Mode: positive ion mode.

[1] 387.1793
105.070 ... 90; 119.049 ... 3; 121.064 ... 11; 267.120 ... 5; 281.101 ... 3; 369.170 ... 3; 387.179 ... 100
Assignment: C22H27O6+; most likely C22H26O6 as [M+H]+. No structure assigned. (p = 0.90). Eluted at 0.5 min.
Peak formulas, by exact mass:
- m/z 105.070 C8H9+
- m/z 121.064 C8H9O+
- m/z 387.179 C22H27O6+ precursor
Structure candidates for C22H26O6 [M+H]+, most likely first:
- Cc1ccc(C2OC3COC(c4ccc(C)cc4)OC3C(C(O)CO)O2)cc1 51%
- Cc1ccc(C2OCC(C3OC(c4ccc(C)cc4)OC3C(O)CO)O2)cc1 5%
- Cc1ccc(C2OCC(C(O)C(O)C3COC(c4ccc(C)cc4)O3)O2)cc1 4%
- something else 40%

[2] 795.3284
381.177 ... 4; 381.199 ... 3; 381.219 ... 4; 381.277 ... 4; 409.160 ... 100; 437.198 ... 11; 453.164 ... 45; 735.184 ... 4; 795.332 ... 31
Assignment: Ion formula C44H52NaO12+; adduct and structure open. (p = 0.96). Eluted at 0.6 min.

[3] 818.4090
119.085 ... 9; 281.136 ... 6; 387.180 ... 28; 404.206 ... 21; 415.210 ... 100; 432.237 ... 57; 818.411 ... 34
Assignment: No annotation. Eluted at 0.6 min.

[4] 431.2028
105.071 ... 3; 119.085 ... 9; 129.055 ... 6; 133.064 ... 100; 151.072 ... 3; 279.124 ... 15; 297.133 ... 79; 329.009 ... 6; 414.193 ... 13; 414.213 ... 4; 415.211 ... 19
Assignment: C24H31O7+; most likely C24H30O7 as [M+H]+. No structure assigned. (p = 0.97). Eluted at 0.6 min.
Peak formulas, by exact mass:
- m/z 119.085 C9H11+
- m/z 129.055 C6H9O3+
- m/z 133.064 C9H9O+
- m/z 297.133 C15H21O6+

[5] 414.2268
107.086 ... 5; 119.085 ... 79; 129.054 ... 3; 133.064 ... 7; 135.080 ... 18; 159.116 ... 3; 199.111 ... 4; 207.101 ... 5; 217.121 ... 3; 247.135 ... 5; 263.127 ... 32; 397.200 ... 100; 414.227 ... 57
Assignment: Ion formula C24H32NO5+; adduct and structure open. (p = 0.99). Eluted at 0.9 min.
Peak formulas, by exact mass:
- m/z 107.086 C8H11+
- m/z 119.085 C9H11+
- m/z 133.064 C9H9O+
- m/z 135.080 C9H11O+
- m/z 207.101 C12H15O3+
- m/z 263.127 C15H19O4+
- m/z 397.200 C24H29O5+
- m/z 414.227 C24H32NO5+ precursor

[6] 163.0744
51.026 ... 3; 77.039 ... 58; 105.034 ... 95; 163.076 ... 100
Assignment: Ion formula C10H11O2+; adduct and structure open. (p = 1.00). Eluted at 1.0 min.
Peak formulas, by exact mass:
- m/z 77.039 C6H5+
- m/z 105.034 C7H5O+
- m/z 163.076 C10H11O2+ precursor
Structure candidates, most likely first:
- Allyl benzoate, C=CCOC(=O)c1ccccc1 as [M+H]+ 32%
- Benzoylacetone, CC(=O)CC(=O)c1ccccc1 as [M+H]+ 7%
- cyclopropyl benzoate, O=C(OC1CC1)c1ccccc1 as [M+H]+ 4%
- 3-hydroxypropyl benzoate, O=C(OCCCO)c1ccccc1 as [M+H-H2O]+ 3%
- 2-hydroxypropyl benzoate, CC(O)COC(=O)c1ccccc1 as [M+H-H2O]+ 3%
- something else 51%

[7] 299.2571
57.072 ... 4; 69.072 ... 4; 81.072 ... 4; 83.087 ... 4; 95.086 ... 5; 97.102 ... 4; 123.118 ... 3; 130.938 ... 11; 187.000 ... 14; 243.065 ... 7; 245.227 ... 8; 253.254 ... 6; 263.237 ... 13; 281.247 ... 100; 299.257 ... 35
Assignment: C18H35O3+; most likely C18H34O3 as [M+H]+. No structure assigned. Class: Fatty Acyls. (p = 0.98). Eluted at 1.0 min.
Peak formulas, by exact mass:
- m/z 95.086 C7H11+
- m/z 245.227 C18H29+
- m/z 253.254 C17H33O+
- m/z 263.237 C18H31O+
- m/z 281.247 C18H33O2+
- m/z 299.257 C18H35O3+ precursor
Structure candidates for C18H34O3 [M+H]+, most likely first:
- 10-Oxooctadecanoic acid, CCCCCCCCC(=O)CCCCCCCCC(=O)O 16%
- FA 18:1+1O, CCCCCCCCC1OC1CCCCCCCC(=O)O 7%
- 9-Oxooctadecanoic acid, CCCCCCCCCC(=O)CCCCCCCC(=O)O 4%
- 8-oxo-octadecanoic acid, CCCCCCCCCCC(=O)CCCCCCC(=O)O 4%
- something else 69%

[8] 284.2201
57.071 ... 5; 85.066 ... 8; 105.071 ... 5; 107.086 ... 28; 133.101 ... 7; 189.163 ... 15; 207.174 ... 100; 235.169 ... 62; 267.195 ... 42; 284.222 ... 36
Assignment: Ion formula C16H30NO3+; adduct and structure open. Class: Prenol lipids. (p = 1.00). Eluted at 1.1 min.
Peak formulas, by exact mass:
- m/z 105.071 C8H9+
- m/z 107.086 C8H11+
- m/z 133.101 C10H13+
- m/z 189.163 C14H21+
- m/z 207.174 C14H23O+
- m/z 235.169 C15H23O2+
- m/z 267.195 C16H27O3+
- m/z 284.222 C16H30NO3+ precursor

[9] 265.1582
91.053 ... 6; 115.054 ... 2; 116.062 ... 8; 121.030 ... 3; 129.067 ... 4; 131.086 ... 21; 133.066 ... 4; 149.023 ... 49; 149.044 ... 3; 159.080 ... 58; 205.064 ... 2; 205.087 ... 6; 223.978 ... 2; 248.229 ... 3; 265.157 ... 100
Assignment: C19H21O+; most likely C19H20O as [M+H]+. No structure assigned. (p = 0.96). Eluted at 1.4 min.
Peak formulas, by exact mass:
- m/z 91.053 C7H7+
- m/z 116.062 C9H8+•
- m/z 131.086 C10H11+
- m/z 159.080 C11H11O+
- m/z 265.157 C19H21O+ precursor
Structure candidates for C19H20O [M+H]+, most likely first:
- Cc1ccc(C(=O)C=Cc2ccc(C)c(C)c2)c(C)c1 4%
- 1,3-bis(3,4-dimethylphenyl)prop-2-en-1-one, Cc1ccc(C=CC(=O)c2ccc(C)c(C)c2)cc1C 3%
- Cc1cc(C)cc(C(=O)C=Cc2ccc(C)cc2C)c1 3%
- something else 90%

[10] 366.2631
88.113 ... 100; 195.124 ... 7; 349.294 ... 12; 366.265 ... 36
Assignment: Unknown. Eluted at 1.4 min.

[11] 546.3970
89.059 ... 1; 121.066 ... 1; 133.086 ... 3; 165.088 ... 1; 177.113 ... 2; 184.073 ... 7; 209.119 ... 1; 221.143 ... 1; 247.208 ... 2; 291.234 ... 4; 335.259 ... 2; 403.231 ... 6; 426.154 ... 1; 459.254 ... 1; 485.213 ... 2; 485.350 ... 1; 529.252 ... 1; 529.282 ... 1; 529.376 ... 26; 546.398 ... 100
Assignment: C29H56NO8+; most likely C29H52O8 as [M+NH4]+. No structure assigned. Class: Benzene and substituted derivatives. (p = 0.98). Eluted at 1.5 min.
Peak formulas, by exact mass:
- m/z 184.073 C9H12O4+•
- m/z 403.231 C20H35O8+
- m/z 529.376 C29H53O8+
- m/z 546.398 C29H56NO8+ precursor
Structure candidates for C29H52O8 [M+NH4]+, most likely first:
- CCCCCCC(C)(C)c1ccc(OCCOCCOCCOCCOCCOCCOCCO)cc1 31%
- CCCCCCCCCc1ccc(OCCOCCOCCOCCOCCOCCOCCO)cc1 15%
- CCC(C)CCC(CC)c1ccc(OCCOCCOCCOCCOCCOCCOCCO)cc1 5%
- CC(C)CCCCCCc1ccc(OCCOCCOCCOCCOCCOCCOCCO)cc1 4%
- something else 45%

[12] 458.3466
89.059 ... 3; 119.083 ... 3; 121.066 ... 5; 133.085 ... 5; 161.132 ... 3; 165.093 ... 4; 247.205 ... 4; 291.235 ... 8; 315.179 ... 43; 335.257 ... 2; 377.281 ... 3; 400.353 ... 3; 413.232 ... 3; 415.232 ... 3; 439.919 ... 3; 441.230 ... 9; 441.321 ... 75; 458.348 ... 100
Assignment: C25H48NO6+; most likely C25H44O6 as [M+NH4]+. No structure assigned. Class: Benzene and substituted derivatives. (p = 0.96). Eluted at 1.5 min.
Peak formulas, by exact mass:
- m/z 247.205 C17H27O+
- m/z 315.179 C16H27O6+
- m/z 441.321 C25H45O6+
- m/z 458.348 C25H48NO6+ precursor
Structure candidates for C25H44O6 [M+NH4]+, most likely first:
- CCCCCCC(C)(C)c1ccc(OCCOCCOCCOCCOCCO)cc1 50%
- CCCCCCCCCc1ccc(OCCOCCOCCOCCOCCO)cc1 6%
- CCC(C)CCC(CC)c1ccc(OCCOCCOCCOCCOCCO)cc1 4%
- CCCCCC(C)(CC)c1ccc(OCCOCCOCCOCCOCCO)cc1 4%
- something else 36%

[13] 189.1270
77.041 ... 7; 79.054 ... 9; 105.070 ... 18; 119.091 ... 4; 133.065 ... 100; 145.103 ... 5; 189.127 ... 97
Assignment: Ion formula C13H17O+; adduct and structure open. (p = 0.99). Eluted at 1.6 min.
Peak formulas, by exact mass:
- m/z 79.054 C6H7+
- m/z 105.070 C8H9+
- m/z 133.065 C9H9O+
- m/z 189.127 C13H17O+ precursor
Structure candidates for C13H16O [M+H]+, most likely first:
- 1-(4-ethylphenyl)-3-methylbut-2-en-1-one, CCc1ccc(C(=O)C=C(C)C)cc1 12%
- something else 88%

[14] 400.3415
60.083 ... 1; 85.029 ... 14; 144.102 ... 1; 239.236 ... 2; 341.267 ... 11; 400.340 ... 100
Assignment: [M]+ of CAR 16:0, C23H46NO4; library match, given at the level the spectrum supports. Branching and the place of the chain on the backbone are not determined. (acylcarnitine). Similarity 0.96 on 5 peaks. Eluted at 1.7 min.
Peak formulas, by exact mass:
- m/z 85.029 C4H5O2+
- m/z 144.102 C7H14NO2+
- m/z 239.236 C16H31O+
- m/z 341.267 C20H37O4+
- m/z 400.340 C23H46NO4+ precursor

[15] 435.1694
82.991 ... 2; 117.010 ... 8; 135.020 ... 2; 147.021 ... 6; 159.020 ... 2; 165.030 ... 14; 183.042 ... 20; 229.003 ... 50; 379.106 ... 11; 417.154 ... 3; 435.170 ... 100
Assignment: C19H33O7P2+; most likely C19H32O7P2 as [M+H]+. No structure assigned. Class: Benzene and substituted derivatives. (p = 0.95). Eluted at 1.9 min.
Peak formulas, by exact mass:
- m/z 147.021 C5H8O3P+
- m/z 159.020 C6H8O3P+
- m/z 165.030 C5H10O4P+
- m/z 229.003 C5H11O6P2+
- m/z 379.106 C15H25O7P2+
- m/z 435.170 C19H33O7P2+ precursor
Structure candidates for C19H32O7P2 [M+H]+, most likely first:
- CC(C)(C)c1ccc(OP2OCC(CO)(COP(O)O)CO2)c(C(C)(C)C)c1 (in silico) 20%
- something else 80%

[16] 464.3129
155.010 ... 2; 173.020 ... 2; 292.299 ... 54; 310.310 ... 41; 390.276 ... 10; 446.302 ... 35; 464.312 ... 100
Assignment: Ion formula C23H47NO6P+; adduct and structure open. Class: Glycerophospholipids. (p = 1.00). Eluted at 2.2 min.
Peak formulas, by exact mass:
- m/z 292.299 C20H38N+
- m/z 310.310 C20H40NO+
- m/z 390.276 C20H41NO4P+
- m/z 446.302 C23H45NO5P+
- m/z 464.312 C23H47NO6P+ precursor

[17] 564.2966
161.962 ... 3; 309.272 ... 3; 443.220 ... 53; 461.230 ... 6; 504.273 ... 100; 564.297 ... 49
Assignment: No annotation. Eluted at 3.0 min.

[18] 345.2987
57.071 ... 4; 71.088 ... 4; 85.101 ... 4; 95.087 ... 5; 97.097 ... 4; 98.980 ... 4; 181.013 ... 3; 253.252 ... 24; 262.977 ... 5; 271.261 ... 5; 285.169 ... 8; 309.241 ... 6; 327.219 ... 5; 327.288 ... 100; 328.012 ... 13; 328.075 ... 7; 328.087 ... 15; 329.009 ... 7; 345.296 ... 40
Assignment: Ion formula C20H41O4+; adduct and structure open. (p = 0.97). Eluted at 3.1 min.
Peak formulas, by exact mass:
- m/z 85.101 C6H13+
- m/z 253.252 C17H33O+
- m/z 271.261 C17H35O2+
- m/z 327.288 C20H39O3+
- m/z 345.296 C20H41O4+ precursor

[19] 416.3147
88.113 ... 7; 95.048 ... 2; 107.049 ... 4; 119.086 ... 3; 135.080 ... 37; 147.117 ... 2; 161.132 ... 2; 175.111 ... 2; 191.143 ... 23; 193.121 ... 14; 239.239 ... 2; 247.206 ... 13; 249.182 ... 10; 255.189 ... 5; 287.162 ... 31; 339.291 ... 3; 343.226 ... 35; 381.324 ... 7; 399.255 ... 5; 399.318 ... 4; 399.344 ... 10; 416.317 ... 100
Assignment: Ion formula C26H42NO3+; adduct and structure open. Class: Benzene and substituted derivatives. (p = 0.93). Eluted at 4.4 min.
Peak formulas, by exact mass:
- m/z 95.048 C6H7O+
- m/z 107.049 C7H7O+
- m/z 119.086 C9H11+
- m/z 135.080 C9H11O+
- m/z 147.117 C11H15+
- m/z 161.132 C12H17+
- m/z 175.111 C12H15O+
- m/z 191.143 C13H19O+
- m/z 247.206 C17H27O+
- m/z 287.162 C18H23O3+
- m/z 339.291 C21H39O3+
- m/z 343.226 C22H31O3+
- m/z 416.317 C26H42NO3+ precursor
Structure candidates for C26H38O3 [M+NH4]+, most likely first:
- CC(C)(C)c1ccc(OCCCOCCCOc2ccc(C(C)(C)C)cc2)cc1 (in silico) 11%
- something else 89%

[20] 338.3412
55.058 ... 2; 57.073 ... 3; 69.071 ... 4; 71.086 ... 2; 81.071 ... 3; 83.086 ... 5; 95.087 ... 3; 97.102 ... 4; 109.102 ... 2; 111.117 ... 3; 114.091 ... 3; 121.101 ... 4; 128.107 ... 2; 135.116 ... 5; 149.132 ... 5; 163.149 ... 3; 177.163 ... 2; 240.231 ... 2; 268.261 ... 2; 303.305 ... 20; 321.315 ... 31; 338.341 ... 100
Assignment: Ion formula C22H44NO+; adduct and structure open. Class: Fatty Acyls. (p = 1.00). Eluted at 4.6 min.
Peak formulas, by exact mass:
- m/z 71.086 C5H11+
- m/z 81.071 C6H9+
- m/z 83.086 C6H11+
- m/z 97.102 C7H13+
- m/z 109.102 C8H13+
- m/z 111.117 C8H15+
- m/z 114.091 C6H12NO+
- m/z 121.101 C9H13+
- m/z 128.107 C7H14NO+
- m/z 135.116 C10H15+
- m/z 149.132 C11H17+
- m/z 163.149 C12H19+
- m/z 177.163 C13H21+
- m/z 240.231 C15H30NO+
- m/z 303.305 C22H39+
- m/z 321.315 C22H41O+
- m/z 338.341 C22H44NO+ precursor

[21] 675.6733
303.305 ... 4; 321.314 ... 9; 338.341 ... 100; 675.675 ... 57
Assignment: Ion formula C44H87N2O2+; adduct and structure open. Class: Fatty Acyls. (p = 0.98). Eluted at 4.6 min.
Peak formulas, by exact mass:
- m/z 321.314 C22H41O+
- m/z 338.341 C22H44NO+
- m/z 675.675 C44H87N2O2+ precursor

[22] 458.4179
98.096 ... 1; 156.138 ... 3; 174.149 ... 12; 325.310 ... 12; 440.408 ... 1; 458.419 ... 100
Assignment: C27H56NO4+; most likely C27H55NO4 as [M+H]+. No structure assigned. Class: Fatty Acyls. (p = 0.94). Eluted at 5.0 min.
Peak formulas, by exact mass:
- m/z 98.096 C6H12N+
- m/z 156.138 C9H18NO+
- m/z 174.149 C9H20NO2+
- m/z 325.310 C21H41O2+
- m/z 440.408 C27H54NO3+
- m/z 458.419 C27H56NO4+ precursor
Structure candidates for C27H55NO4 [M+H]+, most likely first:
- CCCCCCCCCCCCCCCCCC(=O)OC(C)CN(CC(C)O)CC(C)O (in silico) 10%
- something else 90%

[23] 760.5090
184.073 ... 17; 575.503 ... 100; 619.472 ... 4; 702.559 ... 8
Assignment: Lipid: PS 34:2 (C40H74NO10P, [M+H]+). Sum composition; the individual chains are not resolved. Eluted at 5.3 min.
Peak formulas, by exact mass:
- m/z 575.503 C37H67O4+

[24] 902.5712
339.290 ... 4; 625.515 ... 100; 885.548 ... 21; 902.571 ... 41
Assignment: Fragments are those of a phosphatidylinositol. Mass fits PI 38:5, C47H81O13P, as [M+NH4]+. Only the total of carbons and double bonds is known. Eluted at 5.4 min.
Peak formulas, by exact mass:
- m/z 339.290 C21H39O3+
- m/z 885.548 C47H82O13P+
- m/z 902.571 C47H85NO13P+ precursor

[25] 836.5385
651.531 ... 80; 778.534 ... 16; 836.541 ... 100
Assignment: Lipid: PS 40:6 (C46H78NO10P, [M+H]+). Eluted at 5.6 min.
Peak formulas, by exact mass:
- m/z 778.534 C44H77NO8P+
- m/z 836.541 C46H79NO10P+ precursor

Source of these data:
Organism: Mus musculus
Treatment: high-fat diet
Strain: C57BL/6
Time: 16 weeks of age
Material: sciatic nerve
Data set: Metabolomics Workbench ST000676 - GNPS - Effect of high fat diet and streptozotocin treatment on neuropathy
